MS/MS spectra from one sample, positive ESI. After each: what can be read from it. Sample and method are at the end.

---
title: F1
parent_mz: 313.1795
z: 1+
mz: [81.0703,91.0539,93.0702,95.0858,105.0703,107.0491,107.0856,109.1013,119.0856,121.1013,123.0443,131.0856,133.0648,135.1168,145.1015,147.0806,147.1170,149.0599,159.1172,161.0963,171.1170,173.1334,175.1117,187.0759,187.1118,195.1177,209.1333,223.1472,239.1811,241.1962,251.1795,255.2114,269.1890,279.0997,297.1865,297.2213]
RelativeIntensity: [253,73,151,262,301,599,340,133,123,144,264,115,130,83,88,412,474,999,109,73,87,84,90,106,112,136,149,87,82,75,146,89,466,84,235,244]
annotation: ["C6H9+","C7H7+","C7H9+","C7H11+","C8H9+","C7H7O+","C8H11+","C8H13+","C9H11+","C9H13+","C7H7O2+","C10H11+","C9H9O+","C10H15+","C11H13+","C10H11O+","C11H15+","C9H9O2+","C12H15+","C11H13O+","C13H15+","C13H17+","C12H15O+","C12H11O2+","C13H15O+","C15H15+","C16H17+",null,null,"C18H25+ (C2O3 lost)","C19H23+ (CH2O3 lost)",null,"C19H25O+ (CO2 lost)",null,null,null]
Result: Ion formula C20H25O3+; adduct and structure open. (p = 0.97). Retention time: 3.6 min.

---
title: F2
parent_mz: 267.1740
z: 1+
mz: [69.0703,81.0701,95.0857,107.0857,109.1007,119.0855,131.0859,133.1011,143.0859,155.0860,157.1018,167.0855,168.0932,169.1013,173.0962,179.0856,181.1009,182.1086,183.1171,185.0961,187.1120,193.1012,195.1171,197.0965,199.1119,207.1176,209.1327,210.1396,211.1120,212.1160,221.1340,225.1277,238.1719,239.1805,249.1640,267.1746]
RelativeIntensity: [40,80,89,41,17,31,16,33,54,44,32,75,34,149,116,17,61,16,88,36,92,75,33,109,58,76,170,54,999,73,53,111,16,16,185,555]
annotation: [null,"C6H9+","C7H11+","C8H11+",null,null,null,null,"C11H11+","C12H11+",null,"C13H11+",null,"C13H13+ (C6H10O lost)","C12H13O+ (C7H10 lost)",null,"C14H13+ (C5H10O lost)",null,"C14H15+ (C5H8O lost)",null,"C13H15O+ (C6H8 lost)","C15H13+ (C4H10O lost)",null,"C14H13O+ (C5H10 lost)","C14H15O+ (C5H8 lost)","C16H15+ (C3H8O lost)","C16H17+ (C3H6O lost)",null,"C15H15O+ (C4H8 lost)",null,null,"C16H17O+ (C3H6 lost)",null,null,"C19H21+ (H2O lost)","precursor"]
Result: Ion formula C19H23O+; adduct and structure open. (p = 0.99). Retention time: 4.0 min.

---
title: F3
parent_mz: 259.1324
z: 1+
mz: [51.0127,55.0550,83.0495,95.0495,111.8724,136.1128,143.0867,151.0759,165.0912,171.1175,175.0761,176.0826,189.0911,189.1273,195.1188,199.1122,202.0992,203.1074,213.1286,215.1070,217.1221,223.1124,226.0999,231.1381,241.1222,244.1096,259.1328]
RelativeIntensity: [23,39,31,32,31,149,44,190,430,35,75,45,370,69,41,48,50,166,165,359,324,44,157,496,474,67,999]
annotation: [null,"C4H7+","C5H7O+","C6H7O+",null,null,"C11H11+","C9H11O2+","C10H13O2+ (C6H6O lost)","C13H15+ (C3H4O3 lost)","C11H11O2+ (C5H8O lost)",null,"C12H13O2+ (C4H6O lost)","C13H17O+ (C3H2O2 lost)",null,"C14H15O+ (C2H4O2 lost)",null,"C13H15O2+ (C3H4O lost)","C15H17O+ (CH2O2 lost)","C14H15O2+ (C2H4O lost)","C14H17O2+ (C2H2O lost)","C16H15O+ (2 H2O lost)","C15H14O2+•","C15H19O2+ (CO lost)","C16H17O2+ (H2O lost)","C15H16O3+•","precursor"]
Result: Ion formula C16H19O3+; adduct and structure open. (p = 1.00). Retention time: 5.0 min.

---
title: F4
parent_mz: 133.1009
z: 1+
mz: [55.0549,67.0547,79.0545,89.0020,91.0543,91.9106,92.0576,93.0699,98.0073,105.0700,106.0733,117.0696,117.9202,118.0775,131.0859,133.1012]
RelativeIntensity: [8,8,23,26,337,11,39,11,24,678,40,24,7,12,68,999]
annotation: [null,null,null,null,"C7H7+ (C3H6 lost)",null,null,null,null,"C8H9+ (C2H4 lost)",null,null,null,null,null,"precursor"]
Result: Ion formula C10H13+; adduct and structure open. (p = 1.00). Retention time: 5.8 min.

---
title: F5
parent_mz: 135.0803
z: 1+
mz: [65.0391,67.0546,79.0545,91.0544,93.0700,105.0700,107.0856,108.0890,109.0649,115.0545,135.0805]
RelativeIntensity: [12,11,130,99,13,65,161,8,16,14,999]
annotation: ["C5H5+ (C4H6O lost)","C5H7+ (C4H4O lost)","C6H7+ (C3H4O lost)","C7H7+ (C2H4O lost)","C7H9+ (C2H2O lost)","C8H9+ (CH2O lost)","C8H11+ (CO lost)",null,"C7H9O+ (C2H2 lost)",null,"precursor"]
Result: Ion formula C9H11O+; adduct and structure open. (p = 1.00). Retention time: 5.5 min.

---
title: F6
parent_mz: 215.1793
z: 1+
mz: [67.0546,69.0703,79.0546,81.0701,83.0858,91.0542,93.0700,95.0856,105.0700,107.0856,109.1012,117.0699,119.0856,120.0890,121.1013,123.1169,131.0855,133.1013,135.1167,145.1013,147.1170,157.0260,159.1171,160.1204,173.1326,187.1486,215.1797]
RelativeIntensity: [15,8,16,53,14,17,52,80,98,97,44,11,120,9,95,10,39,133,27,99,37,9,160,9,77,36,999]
annotation: ["C5H7+","C5H9+","C6H7+","C6H9+","C6H11+","C7H7+","C7H9+","C7H11+","C8H9+","C8H11+","C8H13+","C9H9+ (C7H14 lost)","C9H11+ (C7H12 lost)",null,"C9H13+ (C7H10 lost)","C9H15+ (C7H8 lost)","C10H11+ (C6H12 lost)","C10H13+ (C6H10 lost)","C10H15+ (C6H8 lost)","C11H13+ (C5H10 lost)","C11H15+ (C5H8 lost)",null,"C12H15+ (C4H8 lost)",null,"C13H17+ (C3H6 lost)","C14H19+ (C2H4 lost)","precursor"]
Result: Ion formula C16H23+; adduct and structure open. (p = 1.00). Retention time: 5.7 min.

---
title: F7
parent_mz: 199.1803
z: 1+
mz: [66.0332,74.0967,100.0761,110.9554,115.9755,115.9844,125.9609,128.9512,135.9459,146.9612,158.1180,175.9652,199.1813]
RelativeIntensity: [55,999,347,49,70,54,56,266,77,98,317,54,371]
annotation: ["C4H4N+","C4H12N+","C5H10NO+ (C6H13N lost)",null,null,null,null,null,null,null,null,null,"precursor"]
Result: C11H23N2O+; most likely C11H22N2O as [M+H]+. No structure assigned. (p = 0.95). Retention time: 2.0 min.
Possible structures for C11H22N2O [M+H]+ (probability): 3-cyclohexyl-1,1-diethylurea, CCN(CC)C(=O)NC1CCCCC1, p=18% | something else, p=82%

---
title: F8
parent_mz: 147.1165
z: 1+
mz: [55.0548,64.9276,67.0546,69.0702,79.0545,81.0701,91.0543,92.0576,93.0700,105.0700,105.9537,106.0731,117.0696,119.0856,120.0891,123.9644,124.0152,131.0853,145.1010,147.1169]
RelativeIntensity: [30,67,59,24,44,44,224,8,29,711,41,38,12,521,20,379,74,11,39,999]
annotation: ["C4H7+ (C7H8 lost)",null,"C5H7+ (C6H8 lost)",null,"C6H7+ (C5H8 lost)","C6H9+ (C5H6 lost)","C7H7+ (C4H8 lost)",null,"C7H9+ (C4H6 lost)","C8H9+ (C3H6 lost)",null,null,null,"C9H11+ (C2H4 lost)",null,null,null,null,null,"precursor"]
Result: Ion formula C11H15+; adduct and structure open. (p = 1.00). Retention time: 5.8 min.

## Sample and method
Source: Rattus norvegicus
Instrument: Q Exactive
Preparation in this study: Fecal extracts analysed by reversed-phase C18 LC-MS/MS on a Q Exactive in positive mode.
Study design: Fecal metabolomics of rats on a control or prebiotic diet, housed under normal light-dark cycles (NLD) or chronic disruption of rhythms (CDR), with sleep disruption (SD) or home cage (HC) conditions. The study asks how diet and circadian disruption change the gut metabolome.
Sample metadata: setting: chronic disruption of rhythms; material: feces; treatment: control diet
Project: ONR Primary - Rat - fecal
Repository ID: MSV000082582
